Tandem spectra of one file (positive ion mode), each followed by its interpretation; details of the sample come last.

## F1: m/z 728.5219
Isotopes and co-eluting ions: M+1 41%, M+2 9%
- 184.073 = 100 [C5H15NO4P+]
- 302.781 = 5
- 302.802 = 5
- 384.326 = 5
Result: PC 32:3, C40H74NO8P, [M+H]+; phosphatidylcholine by its class-specific fragments. It comes off at 9.1 min. CE 30.

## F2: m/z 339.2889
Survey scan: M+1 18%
- 55.055 = 17 [C4H7+]
- 57.034 = 38 [C3H5O+]
- 57.070 = 25 [C4H9+]
- 66.041 = 15
- 67.055 = 36 [C5H7+]
- 69.070 = 60 [C5H9+]
- 71.086 = 20 [C5H11+]
- 81.070 = 52 [C6H9+]
- 83.086 = 88 [C6H11+]
- 93.070 = 23 [C7H9+]
- 95.086 = 52 [C7H11+]
- 97.065 = 15 [C6H9O+]
- 97.101 = 33 [C7H13+]
- 109.101 = 40 [C8H13+]
- 111.117 = 24 [C8H15+]
- 121.101 = 35 [C9H13+]
- 135.117 = 40 [C10H15+]
- 149.132 = 17 [C11H17+]
- 156.008 = 18
- 166.209 = 16
- 173.201 = 15
- 215.074 = 18
- 233.932 = 17
- 302.781 = 27
- 302.801 = 36
- 330.309 = 17
- 339.289 = 100 [C21H39O3+ (precursor)]
Result: The ion is C21H39O3+. Class: Glycerolipids. Possibly formed in the source. (p = 1.00). It comes off at 9.4 min. CE 30.

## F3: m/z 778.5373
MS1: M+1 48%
- 86.097 = 5 [C5H12N+]
- 184.073 = 100 [C5H15NO4P+]
Result: Lipid: PC 36:6 (C44H76NO8P, [M+H]+). It comes off at 9.1 min. CE 30.

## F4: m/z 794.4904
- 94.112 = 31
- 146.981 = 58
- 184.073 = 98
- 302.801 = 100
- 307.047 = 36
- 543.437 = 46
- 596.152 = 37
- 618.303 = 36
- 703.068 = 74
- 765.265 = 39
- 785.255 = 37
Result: Unassigned. It comes off at 9.4 min. CE 30.

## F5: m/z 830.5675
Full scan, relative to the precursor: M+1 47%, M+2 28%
- 62.044 = 11
- 86.097 = 17 [C5H12N+]
- 150.061 = 10
- 152.863 = 11
- 166.883 = 11
- 184.073 = 100 [C5H15NO4P+]
- 191.844 = 11
- 302.790 = 44
- 363.659 = 12
- 507.287 = 11 [C28H44O6P+]
- 698.279 = 12
- 699.824 = 11
Result: Fragments are those of a phosphatidylcholine. Mass fits PC 40:8, C48H80NO8P, as [M+H]+. Only the total of carbons and double bonds is known. It comes off at 9.4 min. CE 30.

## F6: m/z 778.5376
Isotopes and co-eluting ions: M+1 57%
- 86.097 = 5 [C5H12N+]
- 184.073 = 100 [C5H15NO4P+]
- 302.782 = 5
Result: Fragments are those of a phosphatidylcholine. Mass fits PC 36:6, C44H76NO8P, as [M+H]+. Sum composition; the individual chains are not resolved. It comes off at 9.4 min. CE 30.

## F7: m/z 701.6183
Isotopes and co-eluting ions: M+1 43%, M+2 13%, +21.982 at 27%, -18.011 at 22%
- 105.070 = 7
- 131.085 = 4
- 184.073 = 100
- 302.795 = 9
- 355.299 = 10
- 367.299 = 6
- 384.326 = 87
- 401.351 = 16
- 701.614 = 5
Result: Unknown. It comes off at 9.1 min. CE 30.

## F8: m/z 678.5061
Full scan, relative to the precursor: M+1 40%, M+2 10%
- 184.073 = 100 [C5H15NO4P+]
Result: Ion C36H73NO8P+, likely [M+H]+ of C36H72NO8P; structure open. Class: Glycerophospholipids. (p = 1.00). It comes off at 9.4 min. CE 30.

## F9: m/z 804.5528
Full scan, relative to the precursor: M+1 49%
- 86.097 = 4 [C5H12N+]
- 184.073 = 100 [C5H15NO4P+]
Result: Level 3: PC 38:7 | C46H78NO8P | [M+H]+. It comes off at 9.3 min. CE 30.

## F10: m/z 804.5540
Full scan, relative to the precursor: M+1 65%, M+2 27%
- 86.097 = 5 [C5H12N+]
- 184.073 = 100 [C5H15NO4P+]
- 302.800 = 10
- 702.325 = 5
Result: phosphatidylcholine; PC 38:7; C46H78NO8P; [M+H]+. It comes off at 9.1 min. CE 30.

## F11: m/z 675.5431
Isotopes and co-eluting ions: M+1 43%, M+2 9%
- 184.073 = 100 [C5H15NO4P+]
Result: Lipid: SM 32:1;O2 (C37H75N2O6P, [M+H]+). It comes off at 9.1 min. CE 30.

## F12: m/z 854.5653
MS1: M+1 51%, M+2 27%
- 76.995 = 11
- 82.067 = 11
- 184.073 = 100 [C5H15NO4P+]
- 252.213 = 11
- 273.862 = 11
- 302.792 = 20
- 303.148 = 14 [C17H21NO4+•]
- 657.229 = 12
Result: phosphatidylcholine; PC 42:10; C50H80NO8P; [M+H]+. It comes off at 9.2 min. CE 30.

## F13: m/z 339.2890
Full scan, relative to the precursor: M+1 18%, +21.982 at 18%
- 55.055 = 19 [C4H7+]
- 57.034 = 23 [C3H5O+]
- 57.071 = 35 [C4H9+]
- 67.055 = 16 [C5H7+]
- 69.071 = 51 [C5H9+]
- 71.086 = 14 [C5H11+]
- 81.070 = 41 [C6H9+]
- 83.086 = 61 [C6H11+]
- 84.913 = 12
- 87.014 = 11
- 88.076 = 10
- 93.070 = 24 [C7H9+]
- 95.086 = 50 [C7H11+]
- 97.102 = 36 [C7H13+]
- 107.086 = 12 [C8H11+]
- 109.101 = 34 [C8H13+]
- 111.117 = 17 [C8H15+]
- 121.101 = 28 [C9H13+]
- 123.117 = 14 [C9H15+]
- 135.117 = 20 [C10H15+]
- 148.035 = 13
- 149.132 = 16 [C11H17+]
- 172.057 = 10
- 221.039 = 11
- 285.722 = 13
- 302.783 = 28
- 339.289 = 100 [C21H39O3+ (precursor)]
Result: The ion is C21H39O3+. Class: Glycerolipids. (p = 1.00). It comes off at 9.2 min. CE 30.

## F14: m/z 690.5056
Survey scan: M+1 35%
- 119.927 = 11
- 184.073 = 100 [C5H15NO4P+]
- 221.173 = 12
- 236.952 = 11
- 262.248 = 11
- 302.785 = 42
- 355.848 = 13
- 413.228 = 12
- 428.918 = 11
- 526.971 = 15
- 551.816 = 11
Result: phosphatidylcholine; PC 29:1; C37H72NO8P; [M+H]+. It comes off at 9.1 min. CE 30.

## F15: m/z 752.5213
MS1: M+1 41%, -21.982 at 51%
- 73.914 = 15
- 165.075 = 12 [C6H13O5+]
- 184.073 = 100 [C5H15NO4P+]
- 302.798 = 46
- 425.764 = 12
- 465.045 = 11
Result: phosphatidylcholine; PC 34:5; C42H74NO8P; [M+H]+. It comes off at 9.1 min. CE 30.

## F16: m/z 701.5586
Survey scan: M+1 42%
- 184.073 = 100 [C5H15NO4P+]
- 384.325 = 10
Result: Lipid: SM 34:2;O2 (C39H77N2O6P, [M+H]+). Only the total of carbons and double bonds is known. It comes off at 9.4 min. CE 30.

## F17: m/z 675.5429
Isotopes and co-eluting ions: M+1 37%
- 184.073 = 100 [C5H15NO4P+]
- 302.782 = 6
- 302.802 = 5
Result: SM 32:1;O2, C37H75N2O6P, [M+H]+; sphingomyelin by its class-specific fragments. It comes off at 9.3 min. CE 30.

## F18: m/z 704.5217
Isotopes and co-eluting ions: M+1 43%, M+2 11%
- 86.097 = 4 [C5H12N+]
- 184.073 = 100 [C5H15NO4P+]
Result: Lipid PC 30:1 (C38H74NO8P, [M+H]+); chains and positions are not fixed. (p = 0.99). It comes off at 9.4 min. CE 30.

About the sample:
Instrument: Thermo Q Exactive HF-X Orbitrap
Study design: Hep3B liver cells expressing wild type or I148M mutant PNPLA3 were grown with or without oleic acid to study effects on the cellular lipidome. The design crosses genotype with oleic acid supplementation, with three biological replicates and technical injections each.
Run details: run type: pooled QC; method: data-dependent MS2, positive mode; material: Hep3B Cells; chromatography: Reversed phase; Thermo Accucore C30 (150 x 2.1mm,2.6um)
Project: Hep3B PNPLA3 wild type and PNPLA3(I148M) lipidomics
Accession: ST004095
